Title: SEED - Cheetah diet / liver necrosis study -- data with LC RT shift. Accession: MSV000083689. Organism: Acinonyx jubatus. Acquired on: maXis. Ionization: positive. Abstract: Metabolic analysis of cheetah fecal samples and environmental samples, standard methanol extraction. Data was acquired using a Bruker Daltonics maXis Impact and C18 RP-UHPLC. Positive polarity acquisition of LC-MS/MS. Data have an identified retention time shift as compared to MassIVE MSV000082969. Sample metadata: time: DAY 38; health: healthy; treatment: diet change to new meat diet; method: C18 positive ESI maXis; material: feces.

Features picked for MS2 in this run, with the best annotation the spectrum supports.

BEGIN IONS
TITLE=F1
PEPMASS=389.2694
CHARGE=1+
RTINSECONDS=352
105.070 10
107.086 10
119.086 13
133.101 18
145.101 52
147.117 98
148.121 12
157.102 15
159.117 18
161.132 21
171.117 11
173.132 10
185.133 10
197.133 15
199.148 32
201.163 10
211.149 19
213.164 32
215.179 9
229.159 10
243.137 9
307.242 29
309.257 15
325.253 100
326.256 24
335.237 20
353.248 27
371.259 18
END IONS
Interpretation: The ion is C24H37O4+. Likely class: Steroids and steroid derivatives. (p = 1.00).
Peak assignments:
  105.070 C8H9+
  107.086 C8H11+
  119.086 C9H11+
  133.101 C10H13+
  145.101 C11H13+
  147.117 C11H15+
  157.102 C12H13+
  159.117 C12H15+
  161.132 C12H17+
  171.117 C13H15+
  173.132 C13H17+
  185.133 C14H17+
  197.133 C15H17+
  199.148 C15H19+
  201.163 C15H21+
  211.149 C16H19+
  213.164 C16H21+
  215.179 C16H23+
  229.159 C16H21O+
  243.137 C16H19O2+
  307.242 C23H31+ (loss of CH6O4)
  309.257 C23H33+ (loss of CH4O4)
  325.253 C23H33O+ (loss of CH2O2 + H2O)
  335.237 C24H31O+ (loss of 3 H2O)
  353.248 C24H33O2+ (loss of 2 H2O)
  371.259 C24H35O3+ (loss of H2O)

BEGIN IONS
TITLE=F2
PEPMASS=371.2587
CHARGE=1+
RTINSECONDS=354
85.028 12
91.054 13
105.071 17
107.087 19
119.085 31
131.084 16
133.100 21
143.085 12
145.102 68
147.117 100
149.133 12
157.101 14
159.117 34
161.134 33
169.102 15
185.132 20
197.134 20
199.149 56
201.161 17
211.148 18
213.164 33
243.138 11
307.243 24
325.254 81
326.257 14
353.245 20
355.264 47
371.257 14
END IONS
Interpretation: The ion is C24H35O3+. Likely class: Steroids and steroid derivatives. (p = 1.00).
Peak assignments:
  85.028 C4H5O2+
  91.054 C7H7+
  107.087 C8H11+
  119.085 C9H11+
  143.085 C11H11+
  145.102 C11H13+
  147.117 C11H15+
  149.133 C11H17+
  157.101 C12H13+
  159.117 C12H15+
  169.102 C13H13+
  185.132 C14H17+
  199.149 C15H19+
  211.148 C16H19+
  213.164 C16H21+
  243.138 C16H19O2+
  307.243 C23H31+ (loss of CH2O2 + H2O)
  325.254 C23H33O+ (loss of CH2O2)
  371.257 C24H35O3+ (precursor)

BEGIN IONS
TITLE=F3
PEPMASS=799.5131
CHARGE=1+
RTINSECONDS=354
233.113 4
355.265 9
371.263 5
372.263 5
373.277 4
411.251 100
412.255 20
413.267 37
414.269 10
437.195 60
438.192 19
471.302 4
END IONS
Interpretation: The ion is C48H72NaO8+. Likely class: Steroids and steroid derivatives. (p = 1.00).
Peak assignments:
  355.265 C24H35O2+
  411.251 C24H36NaO4+
  413.267 C24H38NaO4+

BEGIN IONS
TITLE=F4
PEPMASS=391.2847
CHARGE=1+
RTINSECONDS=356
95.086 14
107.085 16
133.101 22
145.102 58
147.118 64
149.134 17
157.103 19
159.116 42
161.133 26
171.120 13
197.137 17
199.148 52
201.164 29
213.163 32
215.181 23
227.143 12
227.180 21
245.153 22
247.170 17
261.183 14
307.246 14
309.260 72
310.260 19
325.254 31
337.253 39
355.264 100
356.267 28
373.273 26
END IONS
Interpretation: C24H39O4+; most likely C24H38O4 as [M+H]+. No structure assigned. Likely class: Steroids and steroid derivatives. (p = 0.93).
Peak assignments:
  95.086 C7H11+
  107.085 C8H11+
  133.101 C10H13+
  159.116 C12H15+
  161.133 C12H17+
  199.148 C15H19+
  201.164 C15H21+
  215.181 C16H23+
  227.180 C17H23+
  245.153 C16H21O2+
  247.170 C16H23O2+
  325.254 C23H33O+ (loss of CH6O3)
  337.253 C24H33O+ (loss of 3 H2O)
  355.264 C24H35O2+ (loss of 2 H2O)
  373.273 C24H37O3+ (loss of H2O)
Chance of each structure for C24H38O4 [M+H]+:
  0.30 Apocholic acid, CC(CCC(=O)O)C1CCC2=C3CCC4CC(O)CCC4(C)C3CC(O)C21C
  0.70 none of these

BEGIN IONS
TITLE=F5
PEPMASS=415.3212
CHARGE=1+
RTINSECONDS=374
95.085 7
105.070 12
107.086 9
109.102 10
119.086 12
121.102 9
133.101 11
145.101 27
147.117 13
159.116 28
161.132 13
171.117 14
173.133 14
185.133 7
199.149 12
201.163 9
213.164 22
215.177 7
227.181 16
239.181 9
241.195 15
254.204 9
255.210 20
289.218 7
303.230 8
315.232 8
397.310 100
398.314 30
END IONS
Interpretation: [M+H-2H2O]+, C27H46O5, CC(CCCC(C)C1CCC2C3C(O)CC4CC(O)CCC4(C)C3CC(O)C12C)C(=O)O, trihydroxycholestanoic acid [level 2] A positional isomer or stereoisomer could give the same spectrum.
Peak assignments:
  95.085 C7H11+
  105.070 C8H9+
  107.086 C8H11+
  109.102 C8H13+
  119.086 C9H11+
  121.102 C9H13+
  133.101 C10H13+
  145.101 C11H13+
  147.117 C11H15+
  159.116 C12H15+
  161.132 C12H17+
  171.117 C13H15+
  173.133 C13H17+
  185.133 C14H17+
  201.163 C15H21+
  213.164 C16H21+
  241.195 C18H25+
  315.232 C21H31O2+
  397.310 C27H41O2+ (loss of H2O)

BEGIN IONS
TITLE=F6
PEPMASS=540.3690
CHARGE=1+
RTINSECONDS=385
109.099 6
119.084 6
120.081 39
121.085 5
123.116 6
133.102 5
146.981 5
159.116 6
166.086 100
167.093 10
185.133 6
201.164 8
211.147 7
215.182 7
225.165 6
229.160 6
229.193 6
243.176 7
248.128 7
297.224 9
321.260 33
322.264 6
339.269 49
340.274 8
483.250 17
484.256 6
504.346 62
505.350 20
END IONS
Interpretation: Level 2: Phe-DCA | C33H49NO5 | [M+H]+ | CC(CCC(=O)NC(Cc1ccccc1)C(=O)O)C1CCC2C3CCC4CC(O)CCC4(C)C3CC(O)C12C The spectrum does not separate it from Phenylalanine conjugated chenodeoxycholic acid (CC(CCC(=O)NC(Cc1ccccc1)C(=O)O)C1CCC2C3C(O)CC4CC(O)CCC4(C)C3CCC12C).
Peak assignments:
  120.081 C8H10N+
  133.102 C10H13+
  159.116 C12H15+
  166.086 C9H12NO2+
  185.133 C14H17+
  201.164 C15H21+
  229.160 C16H21O+
  243.176 C17H23O+
  248.128 C14H18NO3+
  339.269 C24H35O+
  504.346 C33H46NO3+ (loss of 2 H2O)

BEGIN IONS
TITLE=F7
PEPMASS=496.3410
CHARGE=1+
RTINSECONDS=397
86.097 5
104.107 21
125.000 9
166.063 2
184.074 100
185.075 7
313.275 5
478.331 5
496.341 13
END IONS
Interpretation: LPC 16:0, C24H50NO7P, [M+H]+; lysophosphatidylcholine by its class-specific fragments.
Peak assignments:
  86.097 C5H12N+
  104.107 C5H14NO+
  125.000 C2H6O4P+
  184.074 C5H15NO4P+
  478.331 C24H49NO6P+ (loss of H2O)
  496.341 C24H51NO7P+ (precursor)

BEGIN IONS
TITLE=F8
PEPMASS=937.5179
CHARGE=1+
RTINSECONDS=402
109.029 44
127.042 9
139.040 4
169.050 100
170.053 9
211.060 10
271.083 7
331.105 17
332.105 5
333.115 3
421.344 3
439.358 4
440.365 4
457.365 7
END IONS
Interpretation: The ion is C49H77O17+. Likely class: Prenol lipids. (p = 0.94).
Peak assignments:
  109.029 C6H5O2+
  169.050 C8H9O4+
  211.060 C10H11O5+
  439.358 C30H47O2+

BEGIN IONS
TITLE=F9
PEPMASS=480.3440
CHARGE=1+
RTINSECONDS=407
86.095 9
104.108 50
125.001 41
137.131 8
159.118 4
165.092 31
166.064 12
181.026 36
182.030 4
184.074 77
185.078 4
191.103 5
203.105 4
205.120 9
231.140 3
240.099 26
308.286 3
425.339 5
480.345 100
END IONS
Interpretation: C24H51NO6P+; most likely C24H50NO6P as [M+H]+. No structure assigned. Likely class: Glycerophospholipids. (p = 0.96).
Peak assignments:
  104.108 C5H14NO+
  125.001 C2H6O4P+
  165.092 C10H13O2+
  166.064 C5H13NO3P+
  181.026 C5H10O5P+
  184.074 C5H15NO4P+
  240.099 C8H19NO5P+
  425.339 C22H50O5P+ (loss of C2HNO)
  480.345 C24H51NO6P+ (precursor)

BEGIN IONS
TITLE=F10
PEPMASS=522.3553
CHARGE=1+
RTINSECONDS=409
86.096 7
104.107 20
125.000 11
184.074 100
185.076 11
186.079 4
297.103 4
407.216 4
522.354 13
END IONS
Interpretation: Fragments are those of a lysophosphatidylcholine. Mass fits LPC 18:1, C26H52NO7P, as [M+H]+.
Peak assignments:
  86.096 C5H12N+
  104.107 C5H14NO+
  125.000 C2H6O4P+
  184.074 C5H15NO4P+
  522.354 C26H53NO7P+ (precursor)

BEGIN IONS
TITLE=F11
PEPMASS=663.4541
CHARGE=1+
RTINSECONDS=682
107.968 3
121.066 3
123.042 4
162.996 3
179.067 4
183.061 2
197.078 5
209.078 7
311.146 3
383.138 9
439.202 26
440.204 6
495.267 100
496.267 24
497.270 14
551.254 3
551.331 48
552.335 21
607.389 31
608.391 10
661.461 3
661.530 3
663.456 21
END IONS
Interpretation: Putatively Tris(2,4-di-tert-butylphenyl)phosphate (C42H63O4P, [M+H]+): CC(C)(C)c1ccc(OP(=O)(Oc2ccc(C(C)(C)C)cc2C(C)(C)C)Oc2ccc(C(C)(C)C)cc2C(C)(C)C)c(C(C)(C)C)c1.
Peak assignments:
  439.202 C26H32O4P+
  495.267 C30H40O4P+
  551.331 C34H48O4P+
  663.456 C42H64O4P+ (precursor)
